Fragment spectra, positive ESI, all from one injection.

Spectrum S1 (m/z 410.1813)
big peaks: 375.1438 [C20H23O7+ (H2O + NH3 lost)] / 393.1542 [C20H25O8+ (NH3 lost)] / 410.1802 [C20H28NO8+ (precursor)]
mid-size peaks: 301.1434 [C18H21O4+] / 315.1225 [C18H19O5+ (C2H9NO3 lost)] / 329.1381 [C19H21O5+ (CH7NO3 lost)] / 329.1743 / 333.1335 [C18H21O6+ (C2H7NO2 lost)] / 347.1488 [C19H23O6+ (CH5NO2 lost)] / 357.1328 [C20H21O6+ (2 H2O + NH3 lost)] / 357.1699 / 375.1797 / 378.1554 / 393.1901
ID: Composition C20H28NO8+; not identified further. Estimated probability 0.99. Retention time: 5.7 min.

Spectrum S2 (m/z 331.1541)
big peaks: 331.1539 [C19H23O5+ (precursor)]
mid-size peaks: 197.0958 [C14H13O+] / 211.1115 [C15H15O+] / 225.1271 [C16H17O+] / 243.1012 [C15H15O3+ (C4H8O2 lost)] / 243.1377 [C16H19O2+ (C3H4O3 lost)] / 253.1222 [C17H17O2+ (C2H6O3 lost)] / 257.1169 [C16H17O3+ (C3H6O2 lost)] / 267.1377 [C18H19O2+ (CH2O2 + H2O lost)] / 271.0963 [C16H15O4+ (C3H8O lost)] / 271.1327 [C17H19O3+ (C2H4O2 lost)] / 285.1117 [C17H17O4+ (C2H6O lost)] / 285.1484 [C18H21O3+ (CH2O2 lost)] / 313.1432 [C19H21O4+ (H2O lost)]
ID: Composition C19H23O5+; not identified further. Possibly formed in the source. Estimated probability 1.00. Retention time: 5.6 min.

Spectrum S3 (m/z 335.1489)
big peaks: 317.1381 [C18H21O5+ (H2O lost)] / 335.1483 [C18H23O6+ (precursor)]
mid-size peaks: 173.0959 [C12H13O+] / 187.1115 [C13H15O+] / 201.0907 [C13H13O2+] / 201.1272 [C14H17O+] / 215.1064 [C14H15O2+] / 229.0856 [C14H13O3+] / 229.1220 [C15H17O2+] / 243.1377 [C16H19O2+ (C2H4O4 lost)] / 257.1169 [C16H17O3+ (C2H6O3 lost)] / 271.1327 [C17H19O3+ (CH2O2 + H2O lost)] / 275.1274 [C16H19O4+ (C2H4O2 lost)] / 289.1431 [C17H21O4+ (CH2O2 lost)]
ID: Composition C18H23O6+; not identified further. Estimated probability 1.00. Retention time: 5.7 min.

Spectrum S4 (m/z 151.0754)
big peaks: 123.0805 [C8H11O+ (CO lost)]
mid-size peaks: 67.0541 [C5H7+ (C4H4O2 lost)] / 79.0541 [C6H7+ (C3H4O2 lost)] / 95.0854 [C7H11+ (C2O2 lost)] / 105.0698 [C8H9+ (CH2O2 lost)] / 151.0754 [C9H11O2+ (precursor)]
small peaks: 55.0542 [C4H7+ (C5H4O2 lost)] / 81.0697 [C6H9+ (C3H2O2 lost)] / 91.0541 [C7H7+ (C2H4O2 lost)] / 93.0698 [C7H9+ (C2H2O2 lost)] / 95.0490 [C6H7O+ (C3H4O lost)] / 133.0648 [C9H9O+ (H2O lost)]
ID: Composition C9H11O2+; not identified further. Estimated probability 1.00. Retention time: 5.7 min.

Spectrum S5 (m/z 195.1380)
big peaks: 111.0438 [C6H7O2+ (C6H12 lost)]
mid-size peaks: 69.0696 [C5H9+] / 79.0539 [C6H7+] / 93.0696 [C7H9+] / 95.0488 [C6H7O+] / 95.0852 [C7H11+] / 107.0852 [C8H11+ (C4H8O2 lost)] / 121.0645 [C8H9O+ (C4H10O lost)] / 135.0802 [C9H11O+ (C3H8O lost)] / 135.1166 [C10H15+ (C2H4O2 lost)] / 137.0958 [C9H13O+ (C3H6O lost)] / 149.0959 [C10H13O+ (C2H6O lost)]
small peaks: 83.0488 [C5H7O+] / 121.1009 [C9H13+ (C3H6O2 lost)]
ID: Composition C12H19O2+; not identified further. Estimated probability 1.00. Retention time: 5.7 min.

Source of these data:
Acquired on: Orbitrap Fusion Lumos
Method: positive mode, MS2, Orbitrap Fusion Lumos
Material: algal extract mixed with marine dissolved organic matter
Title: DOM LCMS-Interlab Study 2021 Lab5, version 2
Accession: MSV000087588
